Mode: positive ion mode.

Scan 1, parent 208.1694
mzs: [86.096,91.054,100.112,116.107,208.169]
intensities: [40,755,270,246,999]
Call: The ion is C13H22NO+. Class: Benzene and substituted derivatives. RT = 0.8 min.
Annotated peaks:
  m/z 86.096 C5H12N+
  m/z 91.054 C7H7+
  m/z 100.112 C6H14N+
  m/z 116.107 C6H14NO+ (C7H8 lost)
  m/z 208.169 C13H22NO+ precursor
Candidates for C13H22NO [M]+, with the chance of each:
  C[N+](C)(CCCCO)Cc1ccccc1 (in silico): 0.14
  CCC(O)C[N+](C)(C)Cc1ccccc1 (in silico): 0.08
  not listed: 0.78

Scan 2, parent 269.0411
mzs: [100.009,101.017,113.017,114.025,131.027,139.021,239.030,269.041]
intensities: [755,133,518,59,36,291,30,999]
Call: Ion C11H13N2O2S2+, likely [M+H]+ of C11H12N2O2S2; structure open. RT = 1.8 min.
Annotated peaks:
  m/z 101.017 C3H5N2S+
  m/z 113.017 C4H5N2S+
  m/z 131.027 C4H7N2OS+
  m/z 139.021 C7H7OS+
  m/z 239.030 C10H11N2OS2+ (CH2O lost)
  m/z 269.041 C11H13N2O2S2+ precursor
Candidates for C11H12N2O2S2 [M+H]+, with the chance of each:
  CC(=O)N=c1sccn1CC(O)c1cccs1: 0.20
  3-[2-(benzenesulfonyl)ethyl]-1H-imidazole-2-thione, O=S(=O)(CCn1cc[nH]c1=S)c1ccccc1: 0.10
  not listed: 0.70

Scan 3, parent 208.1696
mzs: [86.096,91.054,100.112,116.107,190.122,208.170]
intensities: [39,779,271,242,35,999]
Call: The ion is C13H22NO+. RT = 1.4 min.
Annotated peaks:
  m/z 86.096 C5H12N+
  m/z 91.054 C7H7+
  m/z 100.112 C6H14N+
  m/z 116.107 C6H14NO+ (C7H8 lost)
  m/z 208.170 C13H22NO+ precursor
Candidates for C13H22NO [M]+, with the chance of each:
  C[N+](C)(CCCCO)Cc1ccccc1 (in silico): 0.14
  CCC(O)C[N+](C)(C)Cc1ccccc1 (in silico): 0.08
  not listed: 0.78

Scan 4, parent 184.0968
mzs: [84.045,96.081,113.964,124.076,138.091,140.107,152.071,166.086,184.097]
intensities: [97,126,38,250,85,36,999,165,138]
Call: Ion C9H14NO3+, likely [M+H]+ of C9H13NO3; structure open. RT = 1.7 min.
Annotated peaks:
  m/z 84.045 C4H6NO+
  m/z 96.081 C6H10N+ (C3H4O3 lost)
  m/z 124.076 C7H10NO+ (C2H4O2 lost)
  m/z 138.091 C8H12NO+ (CH2O2 lost)
  m/z 152.071 C8H10NO2+ (CH4O lost)
  m/z 166.086 C9H12NO2+ (H2O lost)
  m/z 184.097 C9H14NO3+ precursor

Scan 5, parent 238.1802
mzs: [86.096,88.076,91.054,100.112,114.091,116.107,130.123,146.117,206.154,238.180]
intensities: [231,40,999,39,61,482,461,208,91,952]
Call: Ion C14H24NO2+, likely [M+H]+ of C14H23NO2; structure open. RT = 1.6 min.
Annotated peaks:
  m/z 86.096 C5H12N+
  m/z 91.054 C7H7+
  m/z 114.091 C6H12NO+
  m/z 116.107 C6H14NO+
  m/z 130.123 C7H16NO+
  m/z 146.117 C7H16NO2+ (C7H8 lost)
  m/z 206.154 C13H20NO+ (CH4O lost)
  m/z 238.180 C14H24NO2+ precursor
Candidates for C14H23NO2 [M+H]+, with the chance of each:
  1-methoxy-3-phenylmethoxy-N-propylpropan-2-amine, CCCNC(COC)COCc1ccccc1: 0.18
  not listed: 0.82

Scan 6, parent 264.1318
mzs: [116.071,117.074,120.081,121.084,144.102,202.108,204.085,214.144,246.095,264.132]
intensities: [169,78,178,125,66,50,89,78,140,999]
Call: The ion is C11H19N3NaO3+. Class: Carboxylic acids and derivatives. Another ion of the same compound would help confirm this. RT = 1.6 min.
Annotated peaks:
  m/z 116.071 C5H10NO2+
  m/z 120.081 C8H10N+
  m/z 144.102 C7H14NO2+
  m/z 202.108 C10H15N2NaO+•
  m/z 264.132 C11H19N3NaO3+ precursor

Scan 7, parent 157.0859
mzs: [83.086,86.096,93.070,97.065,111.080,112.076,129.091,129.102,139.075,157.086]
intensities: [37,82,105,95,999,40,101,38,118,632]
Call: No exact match. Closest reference: Sebacic acid, O=C(O)CCCCCCCCC(=O)O ([M+H-H2O]+ 185.1172), shifted by -28.0313 (-C2H4). 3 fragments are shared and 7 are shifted. Ion formula C8H13O3+. The formula is firmer than the structure. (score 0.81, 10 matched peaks). RT = 1.0 min.
Annotated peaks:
  m/z 83.086 C6H11+ (C2H2O3 lost)
  m/z 93.070 C7H9+ (CH2O2 + H2O lost)
  m/z 97.065 C6H9O+ (C2H4O2 lost)
  m/z 111.080 C7H11O+ (CH2O2 lost)
  m/z 129.091 C7H13O2+ (CO lost)
  m/z 139.075 C8H11O2+ (H2O lost)
  m/z 157.086 C8H13O3+ precursor

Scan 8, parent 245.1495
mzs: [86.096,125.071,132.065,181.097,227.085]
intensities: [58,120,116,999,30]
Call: Ion C11H21N2O4+, likely [M+H]+ of C11H20N2O4; structure open. Class: Carboxylic acids and derivatives. RT = 0.5 min.
Annotated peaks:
  m/z 86.096 C5H12N+
  m/z 125.071 C6H9N2O+
  m/z 132.065 C5H10NO3+
  m/z 181.097 C9H13N2O2+ (C2H8O2 lost)
Candidates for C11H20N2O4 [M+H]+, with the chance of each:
  CC(C)CC(N)C(=O)N1CC(O)CC1C(=O)O: 0.10
  isoleucyl-hydroxyproline, CCC(C)C(N)C(=O)N1CC(O)CC1C(=O)O: 0.07
  not listed: 0.83

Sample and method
Source: Homo sapiens
Instrument: Q Exactive
Study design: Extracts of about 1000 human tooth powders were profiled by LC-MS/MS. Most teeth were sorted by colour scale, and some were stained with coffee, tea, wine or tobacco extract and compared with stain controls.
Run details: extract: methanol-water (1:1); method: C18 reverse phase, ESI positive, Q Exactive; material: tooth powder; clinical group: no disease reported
Data set: phase2 1000 teeth
Keywords: Teeth, Stains
